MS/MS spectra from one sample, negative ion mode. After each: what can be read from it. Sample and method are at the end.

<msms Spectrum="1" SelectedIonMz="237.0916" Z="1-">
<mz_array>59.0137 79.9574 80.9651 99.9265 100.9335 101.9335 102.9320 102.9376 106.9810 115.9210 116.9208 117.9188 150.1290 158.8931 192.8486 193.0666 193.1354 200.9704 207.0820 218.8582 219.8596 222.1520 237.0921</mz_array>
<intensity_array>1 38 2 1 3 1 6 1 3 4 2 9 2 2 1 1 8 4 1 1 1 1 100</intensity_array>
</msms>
C8H17N2O4S-; most likely C8H18N2O4S as [M-H]-. No structure assigned. RT = 4.6 min Collision energy 40.
Possible structures for C8H18N2O4S [M-H]- (probability): 0.44 4-(2-Hydroxyethyl)-1-piperazineethanesulfonic acid, O=S(=O)(O)CCN1CCN(CCO)CC1; 0.56 none of these
Peak formulas, by exact mass: m/z 237.0921 precursor; m/z 106.9810 C2H3O3S-

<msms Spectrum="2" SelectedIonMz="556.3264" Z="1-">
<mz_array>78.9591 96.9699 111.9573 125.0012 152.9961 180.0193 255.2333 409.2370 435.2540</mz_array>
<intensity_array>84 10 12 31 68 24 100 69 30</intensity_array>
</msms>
The ion is best explained as C25H51NO10P-. RT = 4.7 min Collision energy 40.
Peak formulas, by exact mass: m/z 435.2540 C24H38NO4P-•; m/z 409.2370 C19H38O7P-; m/z 255.2333 C16H31O2-; m/z 152.9961 C3H6O5P-; m/z 125.0012 C2H6O4P-; m/z 96.9699 H2O4P-; m/z 78.9591 O3P-

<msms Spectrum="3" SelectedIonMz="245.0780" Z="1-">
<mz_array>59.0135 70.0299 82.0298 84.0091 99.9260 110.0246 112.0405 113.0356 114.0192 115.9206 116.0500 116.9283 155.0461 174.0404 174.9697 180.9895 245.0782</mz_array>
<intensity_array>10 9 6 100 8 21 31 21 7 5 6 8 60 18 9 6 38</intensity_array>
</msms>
Level 3: C9H14N2O6 | [M-H]- | 5,6-Dihydrouridine or isomer | O=C1CCN(C2OC(CO)C(O)C2O)C(=O)N1. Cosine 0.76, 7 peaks. RT = 4.9 min Collision energy 40.
Peak formulas, by exact mass: m/z 245.0782 precursor; m/z 174.0404 C6H8NO5- (loss of C3H5NO); m/z 155.0461 C6H7N2O3- (loss of C3H6O3); m/z 113.0356 C4H5N2O2-; m/z 112.0405 C5H6NO2-; m/z 110.0246 C5H4NO2-; m/z 84.0091 C3H2NO2-

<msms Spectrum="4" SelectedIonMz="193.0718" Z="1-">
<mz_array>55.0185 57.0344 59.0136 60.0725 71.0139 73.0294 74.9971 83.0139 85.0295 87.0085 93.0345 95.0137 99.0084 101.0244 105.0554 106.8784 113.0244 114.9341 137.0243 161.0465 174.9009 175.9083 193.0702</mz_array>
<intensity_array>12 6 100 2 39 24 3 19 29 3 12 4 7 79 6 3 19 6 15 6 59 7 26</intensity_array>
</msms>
Ion formula C7H13O6-; adduct and structure open. RT = 5.1 min Collision energy 40.
Possible structures for C7H14O6 [M-H]- (probability): 0.23 Methyl beta-galactoside, COC1OC(CO)C(O)C(O)C1O; 0.11 Methyl alpha-glucofuranoside, COC1OC(C(O)CO)C(O)C1O; 0.04 2-(2-hydroxyethoxy)-5-(hydroxymethyl)oxolane-3,4-diol, OCCOC1OC(CO)C(O)C1O; 0.03 methyl alpha-fructofuranoside, COC1(CO)OC(CO)C(O)C1O; 0.59 none of these
Peak formulas, by exact mass: m/z 193.0702 precursor; m/z 161.0465 C6H9O5- (loss of CH4O); m/z 113.0244 C5H5O3- (loss of C2H8O3); m/z 105.0554 C4H9O3- (loss of C3H4O3); m/z 101.0244 C4H5O3- (loss of C3H8O3); m/z 99.0084 C4H3O3- (loss of C3H10O3); m/z 93.0345 C6H5O-; m/z 85.0295 C4H5O2-; m/z 83.0139 C4H3O2-; m/z 73.0294 C3H5O2-; m/z 71.0139 C3H3O2-; m/z 59.0136 C2H3O2-; m/z 57.0344 C3H5O-; m/z 55.0185 C3H3O-

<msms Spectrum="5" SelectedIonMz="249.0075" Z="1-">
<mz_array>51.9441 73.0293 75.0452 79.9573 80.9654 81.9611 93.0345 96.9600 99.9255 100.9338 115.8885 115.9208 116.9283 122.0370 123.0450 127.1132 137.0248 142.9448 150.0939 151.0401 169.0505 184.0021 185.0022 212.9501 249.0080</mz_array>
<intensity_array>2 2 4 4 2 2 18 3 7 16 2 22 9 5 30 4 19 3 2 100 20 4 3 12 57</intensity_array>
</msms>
C8H9O7S-; most likely C8H10O7S as [M-H]-. No structure assigned. RT = 5.2 min Collision energy 40.
Possible structures for C8H10O7S [M-H]- (probability): 0.09 O=S(=O)(O)Oc1cc(C(O)CO)ccc1O (in silico); 0.09 3,4-Dihydroxyphenylglycol O-sulfate, O=S(=O)(O)Oc1ccc(C(O)CO)cc1O; 0.82 none of these
Peak formulas, by exact mass: m/z 249.0080 precursor; m/z 169.0505 C8H9O4- (loss of SO3); m/z 151.0401 C8H7O3- (loss of H2O4S); m/z 137.0248 C7H5O3-; m/z 123.0450 C7H7O2-; m/z 93.0345 C6H5O-

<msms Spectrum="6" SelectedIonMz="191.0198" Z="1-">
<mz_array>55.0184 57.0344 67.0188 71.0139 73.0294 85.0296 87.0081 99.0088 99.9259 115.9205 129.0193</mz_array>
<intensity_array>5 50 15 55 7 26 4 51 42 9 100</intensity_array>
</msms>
C6H7O7-; most likely C6H8O7 as [M-H]-. No structure assigned. RT = 5.3 min Collision energy 40.
Possible structures for C6H8O7 [M-H]- (probability): 0.30 Citric acid, O=C(O)CC(O)(CC(=O)O)C(=O)O; 0.08 O=C(O)C1(O)C(=O)OC(CO)C1O; 0.07 Isocitric acid, O=C(O)CC(C(=O)O)C(O)C(=O)O; 0.06 galactaro-1,5-lactone, O=C1OC(C(=O)O)C(O)C(O)C1O; 0.03 O=C(O)C(O)C1OC(O)C(=O)C1O (in silico); 0.46 none of these
Peak formulas, by exact mass: m/z 129.0193 C5H5O4- (loss of CH2O3); m/z 99.0088 C4H3O3- (loss of C2H4O4); m/z 87.0081 C3H3O3-; m/z 85.0296 C4H5O2-; m/z 73.0294 C3H5O2-; m/z 71.0139 C3H3O2-; m/z 67.0188 C4H3O-; m/z 57.0344 C3H5O-; m/z 55.0184 C3H3O-

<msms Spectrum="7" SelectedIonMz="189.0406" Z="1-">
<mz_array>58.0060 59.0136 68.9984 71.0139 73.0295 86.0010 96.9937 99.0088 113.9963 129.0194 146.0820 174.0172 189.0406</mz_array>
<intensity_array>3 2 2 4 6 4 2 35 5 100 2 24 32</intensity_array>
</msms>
Ion formula C7H9O6-; adduct and structure open. RT = 5.4 min Collision energy 40.
Peak formulas, by exact mass: m/z 189.0406 precursor; m/z 174.0172 C6H6O6-•; m/z 129.0194 C5H5O4- (loss of C2H4O2); m/z 99.0088 C4H3O3- (loss of C3H6O3); m/z 73.0295 C3H5O2-

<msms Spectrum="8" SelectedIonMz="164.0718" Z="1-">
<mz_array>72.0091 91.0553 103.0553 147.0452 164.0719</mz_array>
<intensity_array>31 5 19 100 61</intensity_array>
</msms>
Phenylalanine, NC(Cc1ccccc1)C(=O)O; C9H11NO2, [M-H]-. No standard was run. RT = 5.5 min Collision energy 40.
Possible structures for C9H11NO2 [M-H]- (probability): 0.97 Phenylalanine, NC(Cc1ccccc1)C(=O)O; 0.03 none of these
Peak formulas, by exact mass: m/z 164.0719 precursor; m/z 147.0452 C9H7O2- (loss of NH3); m/z 103.0553 C8H7- (loss of CH3NO2); m/z 91.0553 C7H7- (loss of C2H3NO2); m/z 72.0091 C2H2NO2- (loss of C7H8)

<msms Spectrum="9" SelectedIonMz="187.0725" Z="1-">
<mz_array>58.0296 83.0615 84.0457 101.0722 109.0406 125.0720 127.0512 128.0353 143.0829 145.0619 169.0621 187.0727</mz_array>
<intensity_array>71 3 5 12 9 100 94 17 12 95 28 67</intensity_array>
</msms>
C7H12N2O4, seen as [M-H]-. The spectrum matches Aceglutamide, CC(=O)NC(CCC(N)=O)C(=O)O (MSI level 2). No standard was run, so an isomer is possible. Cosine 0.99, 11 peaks. RT = 5.6 min Collision energy 40.
Peak formulas, by exact mass: m/z 187.0727 precursor; m/z 169.0621 C7H9N2O3- (loss of H2O); m/z 145.0619 C5H9N2O3- (loss of C2H2O); m/z 143.0829 C6H11N2O2- (loss of CO2); m/z 128.0353 C5H6NO3- (loss of C2H5NO); m/z 127.0512 C5H7N2O2- (loss of C2H4O2); m/z 125.0720 C6H9N2O- (loss of CH2O3); m/z 109.0406 C5H5N2O- (loss of C2H6O3); m/z 101.0722 C4H9N2O- (loss of C3H2O3); m/z 84.0457 C4H6NO-; m/z 83.0615 C4H7N2-; m/z 58.0296 C2H4NO-

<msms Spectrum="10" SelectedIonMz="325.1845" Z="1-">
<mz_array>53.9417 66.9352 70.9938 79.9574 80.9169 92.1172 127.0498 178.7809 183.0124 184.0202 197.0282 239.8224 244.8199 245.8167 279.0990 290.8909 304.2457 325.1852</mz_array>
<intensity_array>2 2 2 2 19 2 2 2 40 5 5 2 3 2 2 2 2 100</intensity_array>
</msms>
C18H29O3S-; most likely C18H30O3S as [M-H]-. No structure assigned. Class: Benzene and substituted derivatives. RT = 5.8 min Collision energy 40.
Possible structures for C18H30O3S [M-H]- (probability): 0.30 Dodecylbenzenesulfonic acid, CCCCCCCCCCCCc1ccc(S(=O)(=O)O)cc1; 0.09 4-dodecan-3-ylbenzenesulfonic acid, CCCCCCCCCC(CC)c1ccc(S(=O)(=O)O)cc1; 0.61 none of these
Peak formulas, by exact mass: m/z 325.1852 precursor; m/z 197.0282 C9H9O3S-; m/z 184.0202 C8H8O3S-•; m/z 183.0124 C8H7O3S-

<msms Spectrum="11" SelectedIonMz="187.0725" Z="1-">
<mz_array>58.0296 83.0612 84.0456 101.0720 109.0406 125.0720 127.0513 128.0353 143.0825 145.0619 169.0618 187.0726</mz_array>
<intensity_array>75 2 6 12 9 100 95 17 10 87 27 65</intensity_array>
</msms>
[M-H]-, C7H12N2O4, CC(=O)NC(CCC(N)=O)C(=O)O, Aceglutamide [level 2] Stereochemistry is not determined. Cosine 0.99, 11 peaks. RT = 5.9 min Collision energy 40.
Peak formulas, by exact mass: m/z 187.0726 precursor; m/z 169.0618 C7H9N2O3- (loss of H2O); m/z 145.0619 C5H9N2O3- (loss of C2H2O); m/z 143.0825 C6H11N2O2- (loss of CO2); m/z 128.0353 C5H6NO3- (loss of C2H5NO); m/z 127.0513 C5H7N2O2- (loss of C2H4O2); m/z 125.0720 C6H9N2O- (loss of CH2O3); m/z 109.0406 C5H5N2O- (loss of C2H6O3); m/z 101.0720 C4H9N2O- (loss of C3H2O3); m/z 84.0456 C4H6NO-; m/z 83.0612 C4H7N2-; m/z 58.0296 C2H4NO-

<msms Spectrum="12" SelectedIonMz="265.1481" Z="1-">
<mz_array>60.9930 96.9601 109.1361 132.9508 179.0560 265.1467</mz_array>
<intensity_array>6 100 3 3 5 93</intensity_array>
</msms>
C12H25O4S-; most likely C12H26O4S as [M-H]-. No structure assigned. RT = 6.0 min Collision energy 40.
Possible structures for C12H26O4S [M-H]- (probability): 0.30 Dodecyl sulfate, CCCCCCCCCCCCOS(=O)(=O)O; 0.70 none of these
Peak formulas, by exact mass: m/z 265.1467 precursor; m/z 96.9601 HO4S-; m/z 60.9930 CHO3-

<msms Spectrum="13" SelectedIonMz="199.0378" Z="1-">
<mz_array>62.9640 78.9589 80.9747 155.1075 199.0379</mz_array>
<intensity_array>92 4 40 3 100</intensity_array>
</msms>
Best ion formula, uncertain: C5H12O6P-. RT = 6.2 min Collision energy 40.
Possible structures for C5H13O6P [M-H]- (probability): 0.24 OCC(CO)(CO)COP(O)O; 0.76 none of these
Peak formulas, by exact mass: m/z 199.0379 precursor; m/z 80.9747 H2O3P-; m/z 78.9589 O3P-

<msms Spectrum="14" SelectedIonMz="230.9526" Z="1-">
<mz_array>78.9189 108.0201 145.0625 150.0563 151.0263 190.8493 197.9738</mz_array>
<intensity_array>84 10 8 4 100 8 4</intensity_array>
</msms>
Ion formula C5H4BrN4O2-; adduct and structure open. RT = 6.3 min Collision energy 40.
Peak formulas, by exact mass: m/z 151.0263 C5H3N4O2- (loss of HBr); m/z 108.0201 C4H2N3O-; m/z 78.9189 Br-

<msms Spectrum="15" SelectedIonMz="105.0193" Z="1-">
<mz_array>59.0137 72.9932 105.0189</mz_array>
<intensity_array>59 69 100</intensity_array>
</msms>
Ion formula C3H5O4-; adduct and structure open. RT = 6.4 min Collision energy 40.
Peak formulas, by exact mass: m/z 105.0189 precursor; m/z 72.9932 C2HO3- (loss of CH4O); m/z 59.0137 C2H3O2- (loss of CH2O2)

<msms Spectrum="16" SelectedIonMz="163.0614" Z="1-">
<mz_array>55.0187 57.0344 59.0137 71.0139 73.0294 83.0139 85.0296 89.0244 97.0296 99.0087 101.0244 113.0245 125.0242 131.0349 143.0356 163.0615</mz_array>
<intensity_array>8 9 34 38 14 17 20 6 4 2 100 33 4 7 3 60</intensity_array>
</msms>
Ion formula C6H11O5-; adduct and structure open. RT = 6.6 min Collision energy 40.
Peak formulas, by exact mass: m/z 163.0615 precursor; m/z 131.0349 C5H7O4- (loss of CH4O); m/z 113.0245 C5H5O3- (loss of CH6O2); m/z 101.0244 C4H5O3- (loss of C2H6O2); m/z 89.0244 C3H5O3- (loss of C3H6O2); m/z 85.0296 C4H5O2- (loss of C2H6O3); m/z 83.0139 C4H3O2- (loss of C2H8O3); m/z 73.0294 C3H5O2- (loss of C3H6O3); m/z 71.0139 C3H3O2- (loss of C3H8O3); m/z 59.0137 C2H3O2-; m/z 57.0344 C3H5O-; m/z 55.0187 C3H3O-

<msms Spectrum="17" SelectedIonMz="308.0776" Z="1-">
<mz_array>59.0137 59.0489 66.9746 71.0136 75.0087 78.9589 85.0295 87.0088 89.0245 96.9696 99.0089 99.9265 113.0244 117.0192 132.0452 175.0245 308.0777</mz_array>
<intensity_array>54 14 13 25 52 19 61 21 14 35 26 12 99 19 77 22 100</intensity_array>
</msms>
Ion formula C14H14NO7-; adduct and structure open. Class: Organooxygen compounds. RT = 6.7 min Collision energy 40.
Peak formulas, by exact mass: m/z 308.0777 precursor; m/z 175.0245 C6H7O6-; m/z 132.0452 C8H6NO-; m/z 117.0192 C4H5O4-; m/z 113.0244 C5H5O3-; m/z 99.0089 C4H3O3-; m/z 89.0245 C3H5O3-; m/z 87.0088 C3H3O3-; m/z 85.0295 C4H5O2-; m/z 75.0087 C2H3O3-; m/z 71.0136 C3H3O2-; m/z 59.0137 C2H3O2-

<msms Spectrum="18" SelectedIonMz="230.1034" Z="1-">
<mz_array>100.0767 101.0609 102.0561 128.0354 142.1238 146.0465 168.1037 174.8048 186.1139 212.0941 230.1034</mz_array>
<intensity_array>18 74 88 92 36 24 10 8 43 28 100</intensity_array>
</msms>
C10H16NO5-; most likely C10H17NO5 as [M-H]-. No structure assigned. RT = 6.9 min Collision energy 40.
Possible structures for C10H17NO5 [M-H]- (probability): 0.25 CC(C)CC(=O)NC(CCC(=O)O)C(=O)O; 0.09 Glu-C5:0, CCCCC(=O)NC(CCC(=O)O)C(=O)O (in silico); 0.05 2-(2-methylbutanoylamino)pentanedioic acid, CCC(C)C(=O)NC(CCC(=O)O)C(=O)O; 0.61 none of these
Peak formulas, by exact mass: m/z 230.1034 precursor; m/z 186.1139 C9H16NO3- (loss of CO2); m/z 168.1037 C9H14NO2- (loss of CH2O3); m/z 146.0465 C5H8NO4- (loss of C5H8O); m/z 142.1238 C8H16NO- (loss of C2O4); m/z 128.0354 C5H6NO3-; m/z 102.0561 C4H8NO2-; m/z 101.0609 C5H9O2-; m/z 100.0767 C5H10NO-

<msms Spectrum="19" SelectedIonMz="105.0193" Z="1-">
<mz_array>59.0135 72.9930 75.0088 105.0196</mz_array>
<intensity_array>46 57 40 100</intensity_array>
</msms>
Ion formula C3H5O4-; adduct and structure open. RT = 6.9 min Collision energy 40.
Peak formulas, by exact mass: m/z 105.0196 precursor; m/z 75.0088 C2H3O3- (loss of CH2O); m/z 72.9930 C2HO3- (loss of CH4O); m/z 59.0135 C2H3O2- (loss of CH2O2)

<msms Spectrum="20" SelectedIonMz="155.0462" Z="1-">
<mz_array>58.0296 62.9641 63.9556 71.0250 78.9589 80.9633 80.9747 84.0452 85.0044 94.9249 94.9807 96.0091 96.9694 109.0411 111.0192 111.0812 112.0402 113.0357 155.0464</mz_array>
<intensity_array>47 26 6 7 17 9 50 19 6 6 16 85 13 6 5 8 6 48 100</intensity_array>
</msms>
Ion formula C6H7N2O3-; adduct and structure open. RT = 7.0 min Collision energy 40.
Peak formulas, by exact mass: m/z 155.0464 precursor; m/z 113.0357 C4H5N2O2- (loss of C2H2O); m/z 112.0402 C5H6NO2- (loss of HNCO); m/z 111.0192 C4H3N2O2- (loss of C2H4O); m/z 109.0411 C5H5N2O- (loss of CH2O2); m/z 96.0091 C4H2NO2- (loss of C2H5NO); m/z 85.0044 C2HN2O2- (loss of C4H6O); m/z 84.0452 C4H6NO- (loss of C2HNO2); m/z 71.0250 C2H3N2O- (loss of C4H4O2); m/z 58.0296 C2H4NO- (loss of C4H3NO2)

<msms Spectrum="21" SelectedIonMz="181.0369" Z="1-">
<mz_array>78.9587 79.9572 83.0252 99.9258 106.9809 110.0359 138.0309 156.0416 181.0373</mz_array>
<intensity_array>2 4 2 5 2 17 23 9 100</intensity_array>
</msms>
Ion formula C6H5N4O3-; adduct and structure open. RT = 7.0 min Collision energy 40.
Peak formulas, by exact mass: m/z 181.0373 precursor; m/z 138.0309 C5H4N3O2- (loss of HNCO); m/z 110.0359 C4H4N3O- (loss of C2HNO2); m/z 83.0252 C3H3N2O- (loss of C3H2N2O2)

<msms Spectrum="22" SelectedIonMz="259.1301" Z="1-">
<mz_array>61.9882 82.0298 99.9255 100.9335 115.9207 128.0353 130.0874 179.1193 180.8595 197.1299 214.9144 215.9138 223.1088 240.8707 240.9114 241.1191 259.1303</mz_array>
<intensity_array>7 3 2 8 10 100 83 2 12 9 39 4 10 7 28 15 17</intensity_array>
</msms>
Ion formula C11H19N2O5-; adduct and structure open. RT = 7.0 min Collision energy 40.
Peak formulas, by exact mass: m/z 259.1303 precursor; m/z 241.1191 C11H17N2O4- (loss of H2O); m/z 223.1088 C11H15N2O3- (loss of 2 H2O); m/z 197.1299 C10H17N2O2- (loss of CH2O3); m/z 130.0874 C6H12NO2-; m/z 128.0353 C5H6NO3-

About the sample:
Mass spectrometer: Thermo Q Exactive HF-X Orbitrap
Preparation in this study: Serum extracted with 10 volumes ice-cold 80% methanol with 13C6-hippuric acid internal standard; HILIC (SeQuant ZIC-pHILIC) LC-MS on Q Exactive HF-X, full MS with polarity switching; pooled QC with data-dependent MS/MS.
Sample: method: negative ion data-dependent MS/MS; run type: pooled QC; chromatography: HILIC; SeQuant ZIC- pHILIC (150 x 2.1mm,5um); material: Blood (serum)
Title: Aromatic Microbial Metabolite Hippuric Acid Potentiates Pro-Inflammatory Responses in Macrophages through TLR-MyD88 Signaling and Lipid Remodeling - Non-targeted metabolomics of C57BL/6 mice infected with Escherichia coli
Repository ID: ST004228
